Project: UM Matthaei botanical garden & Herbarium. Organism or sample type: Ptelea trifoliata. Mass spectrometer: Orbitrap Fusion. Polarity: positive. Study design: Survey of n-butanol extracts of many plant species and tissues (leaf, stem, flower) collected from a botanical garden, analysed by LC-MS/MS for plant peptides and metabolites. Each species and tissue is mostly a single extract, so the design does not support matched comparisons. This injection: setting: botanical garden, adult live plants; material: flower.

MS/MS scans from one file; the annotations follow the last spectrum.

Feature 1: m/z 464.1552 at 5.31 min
69.0340; I=3 (C4H5O+)
73.0290; I=9 (C3H5O2+)
79.0547; I=2
85.0288; I=10 (C4H5O2+)
87.0445; I=2
91.0545; I=2
93.0703; I=40 (C7H9+)
97.0287; I=7 (C5H5O2+)
107.0858; I=45 (C8H11+)
109.0281; I=1
115.0393; I=9 (C5H7O3+)
127.0383; I=6 (C6H7O3+)
133.0494; I=7 (C5H9O4+)
135.1168; I=44 (C10H15+)
145.0493; I=8 (C6H9O4+)
150.0759; I=2
153.1274; I=2
163.0600; I=3 (C6H11O5+)
223.0594; I=3 (C11H11O5+)
232.0598; I=4 (C12H10NO4+)
241.0711; I=2
246.0401; I=5 (C12H8NO5+)
254.0810; I=1
259.0804; I=2
274.1070; I=59 (C15H16NO4+)
284.0914; I=14 (C16H14NO4+)
286.1062; I=8 (C16H16NO4+)
300.1224; I=8 (C17H18NO4+)
302.1024; I=63 (C16H16NO5+)
302.1373; I=6 (C17H20NO4+)
302.2115; I=5
332.2209; I=2
446.1451; I=10 (C22H24NO9+)
464.1544; I=100 (precursor)
Feature 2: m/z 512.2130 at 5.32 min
320.1489; I=21 (C17H22NO5+)
332.1489; I=100 (C18H22NO5+)
350.1593; I=94 (C18H24NO6+)
512.2133; I=5 (precursor)
Feature 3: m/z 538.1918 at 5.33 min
85.0291; I=4
127.0390; I=3
220.0602; I=20 (C11H10NO4+)
234.0757; I=29 (C12H12NO4+)
262.0709; I=3
272.1269; I=6 (C16H18NO3+)
276.0860; I=2
276.1228; I=3
290.1383; I=100 (C16H20NO4+)
316.1178; I=9 (C17H18NO5+)
406.1100; I=3
462.1739; I=3
482.1288; I=6 (C21H24NO12+)
494.2012; I=49 (C24H32NO10+)
538.1913; I=31 (precursor)
Feature 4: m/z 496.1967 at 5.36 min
104.1073; I=2
184.0730; I=2
191.0696; I=2 (C11H11O3+)
192.0782; I=2
230.0448; I=6 (C12H8NO4+)
258.1122; I=8 (C15H16NO3+)
286.1071; I=62 (C16H16NO4+)
287.1137; I=2
288.1230; I=1
316.1176; I=2
316.1541; I=2
410.1231; I=2
466.1862; I=4 (C26H28NO7+)
478.1847; I=11 (C27H28NO7+)
496.1961; I=100 (precursor)
Feature 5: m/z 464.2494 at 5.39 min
57.0343; I=4
69.0341; I=3
73.0290; I=16 (C3H5O2+)
79.0548; I=5 (C6H7+)
85.0289; I=8 (C4H5O2+)
91.0547; I=3 (C7H7+)
93.0703; I=73 (C7H9+)
97.0288; I=12 (C5H5O2+)
107.0858; I=100 (C8H11+)
115.0391; I=16 (C5H7O3+)
127.0391; I=5 (C6H7O3+)
133.0495; I=11 (C5H9O4+)
135.1168; I=61 (C10H15+)
145.0493; I=6 (C6H9O4+)
150.0760; I=6 (C5H12NO4+)
163.0598; I=3 (C6H11O5+)
176.0706; I=4
176.2037; I=3
259.0804; I=3 (C11H15O7+)
272.0916; I=7
274.1059; I=2
302.1024; I=5
302.1375; I=27
446.1452; I=3
Feature 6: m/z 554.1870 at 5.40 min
234.0755; I=6 (C12H12NO4+)
288.1227; I=100 (C16H18NO4+)
306.1331; I=14 (C16H20NO5+)
536.1761; I=16 (C25H30NO12+)
554.1865; I=3 (precursor)
Feature 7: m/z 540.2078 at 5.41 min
218.0810; I=10 (C12H12NO3+)
274.1434; I=16 (C16H20NO3+)
292.1539; I=100 (C16H22NO4+)
Feature 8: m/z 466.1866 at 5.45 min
73.0289; I=2
81.0704; I=7 (C6H9+)
85.0287; I=2
95.0859; I=1
97.0287; I=2
115.0390; I=1
133.0495; I=2
137.1327; I=4 (C10H17+)
145.0493; I=1
161.0591; I=2 (C10H9O2+)
202.0496; I=2
230.0446; I=19 (C12H8NO4+)
232.0601; I=2
258.1123; I=6 (C15H16NO3+)
286.1070; I=52 (C16H16NO4+)
287.1149; I=3
380.1126; I=6 (C21H18NO6+)
392.1120; I=9 (C22H18NO6+)
436.1753; I=11 (C25H26NO6+)
448.1748; I=24 (C26H26NO6+)
466.1856; I=100 (precursor)
Feature 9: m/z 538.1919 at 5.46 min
218.0811; I=4
220.0602; I=4 (C11H10NO4+)
234.0759; I=13 (C12H12NO4+)
240.1012; I=3
272.1277; I=100 (C16H18NO3+)
290.1383; I=59 (C16H20NO4+)
494.2019; I=3
538.1923; I=8 (precursor)
Feature 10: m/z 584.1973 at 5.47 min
262.0706; I=15 (C13H12NO5+)
304.1178; I=6 (C16H18NO5+)
316.1546; I=4 (C18H22NO4+)
318.1333; I=13 (C17H20NO5+)
336.1436; I=100 (C17H22NO6+)
Feature 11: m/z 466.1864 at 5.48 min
74.0847; I=1
81.0705; I=2 (C6H9+)
82.9215; I=1
82.9359; I=1
85.0292; I=1
133.0492; I=1
145.0497; I=1
161.0591; I=1
230.0446; I=8 (C12H8NO4+)
232.0578; I=1
258.1126; I=4 (C15H16NO3+)
286.1069; I=30 (C16H16NO4+)
286.1388; I=2
287.1147; I=2
293.7168; I=1
304.1174; I=1
304.1523; I=1
380.1139; I=2 (C21H18NO6+)
392.1123; I=4 (C22H18NO6+)
436.1741; I=4 (C25H26NO6+)
448.1747; I=16 (C26H26NO6+)
466.1859; I=100 (precursor)
Feature 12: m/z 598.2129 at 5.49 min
248.0914; I=4 (C13H14NO4+)
288.1231; I=4 (C16H18NO4+)
290.1384; I=20 (C16H20NO4+)
318.1333; I=100 (C17H20NO5+)
330.1338; I=7 (C18H20NO5+)
332.1487; I=9 (C18H22NO5+)
350.1594; I=29 (C18H24NO6+)
522.1961; I=3
566.1870; I=10 (C26H32NO13+)
598.2129; I=11 (precursor)
Feature 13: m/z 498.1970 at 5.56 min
234.0755; I=3
276.1229; I=16 (C15H18NO4+)
304.1176; I=100 (C16H18NO5+)
336.1436; I=45 (C17H22NO6+)
466.1709; I=18 (C22H28NO10+)
498.1965; I=22 (precursor)
Feature 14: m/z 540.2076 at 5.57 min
218.0809; I=11 (C12H12NO3+)
274.1433; I=15 (C16H20NO3+)
292.1538; I=100 (C16H22NO4+)
Feature 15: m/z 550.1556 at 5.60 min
69.0342; I=4
85.0289; I=2
109.0287; I=3
127.0390; I=6 (C6H7O3+)
232.0596; I=4 (C12H10NO4+)
246.0399; I=11 (C12H8NO5+)
254.0815; I=7 (C15H12NO3+)
274.1071; I=100 (C15H16NO4+)
284.0914; I=44 (C16H14NO4+)
300.1218; I=2
301.1266; I=3
302.1022; I=88 (C16H16NO5+)
302.1353; I=4
302.2114; I=3
464.1552; I=30 (C22H26NO10+)
506.1655; I=11 (C24H28NO11+)
532.1454; I=8 (C25H26NO12+)
550.1541; I=44 (precursor)
Feature 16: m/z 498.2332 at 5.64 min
262.1071; I=18 (C14H16NO4+)
318.1696; I=12 (C18H24NO4+)
336.1800; I=100 (C18H26NO5+)
Feature 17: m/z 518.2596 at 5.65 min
52.0374; I=5
69.0342; I=8 (C4H5O+)
69.0706; I=26 (C5H9+)
70.0397; I=5
73.0291; I=34 (C3H5O2+)
85.0243; I=6
85.0290; I=23 (C4H5O2+)
97.0289; I=30 (C5H5O2+)
98.8578; I=5
107.8554; I=5
115.0391; I=41 (C5H7O3+)
121.0649; I=31 (C8H9O+)
127.0392; I=19 (C6H7O3+)
133.0496; I=9 (C5H9O4+)
145.0497; I=35 (C6H9O4+)
151.0750; I=6 (C9H11O2+)
163.0591; I=13 (C6H11O5+)
187.0750; I=14 (C12H11O2+)
189.1272; I=100 (C13H17O+)
205.0857; I=19 (C12H13O3+)
223.0596; I=7 (C11H11O5+)
242.1149; I=6
247.0971; I=6 (C14H15O4+)
265.1072; I=8 (C14H17O5+)
316.1530; I=10
427.0981; I=6
476.0609; I=6
Feature 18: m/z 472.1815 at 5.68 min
55.0186; I=3
69.0341; I=7 (C4H5O+)
73.0290; I=3
81.0339; I=5 (C5H5O+)
85.0289; I=60 (C4H5O2+)
85.0653; I=2
87.0081; I=8 (C3H3O3+)
97.0287; I=36 (C5H5O2+)
99.0444; I=10 (C5H7O2+)
105.0185; I=59 (C3H5O4+)
105.0336; I=9 (C7H5O+)
109.0286; I=24 (C6H5O2+)
123.0443; I=5 (C7H7O2+)
127.0390; I=100 (C6H7O3+)
145.0494; I=69 (C6H9O4+)
147.0286; I=5 (C5H7O5+)
159.0286; I=25 (C6H7O5+)
177.0389; I=2
189.0401; I=2
189.0908; I=6 (C12H13O2+)
193.0857; I=2
213.0391; I=6 (C9H9O6+)
231.0497; I=30 (C9H11O7+)
249.0602; I=5 (C9H13O8+)

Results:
1 (464.1552): Composition C22H26NO10+; not identified further. Confidence 0.91.
2 (512.2130): Likely formula C24H33NO11 ([M+H]+, ion C24H34NO11+).
3 (538.1918): Likely formula C25H31NO12 ([M+H]+, ion C25H32NO12+). Confidence 0.94.
4 (496.1967): Tentative composition C27H30NO8+. Confidence 0.51.
5 (464.2494): Level 3: C21H34O10 | [M+NH4]+ | CC1(C)C2CC=C(COC3OC(COC4OCC(O)(CO)C4O)C(O)C(O)C3O)C1C2 or isomer Alternative with the same formula: [(1S,5R)-6,6-Dimethylbicyclo[3.1.1]hept-2-en-2-yl]methyl 6-O-alpha-L-arabinopyranosyl-beta-D-glucopyranoside (CC1(C)C2CC=C(COC3OC(COC4OCC(O)C(O)C4O)C(O)C(O)C3O)C1C2).
6 (554.1870): Composition C25H32NO13+; not identified further.
7 (540.2078): Composition C25H34NO12+; not identified further.
8 (466.1866): Composition C26H28NO7+; not identified further.
9 (538.1919): Composition C25H32NO12+; not identified further. Confidence 0.98.
10 (584.1973): Tentative composition C26H34NO14+.
11 (466.1864): Composition C26H28NO7+; not identified further.
12 (598.2129): Tentative composition C27H36NO14+.
13 (498.1970): Likely formula C23H31NO11 ([M+H]+, ion C23H32NO11+). Confidence 0.90.
14 (540.2076): Composition C25H34NO12+; not identified further.
15 (550.1556): Tentative composition C25H28NO13+. Confidence 0.65.
16 (498.2332): Composition C24H36NO10+; not identified further. Confidence 1.00.
17 (518.2596): Likely formula C24H36O11 ([M+NH4]+, ion C24H40NO11+).
18 (472.1815): Likely formula C21H26O11 ([M+NH4]+, ion C21H30NO11+). Confidence 0.99.
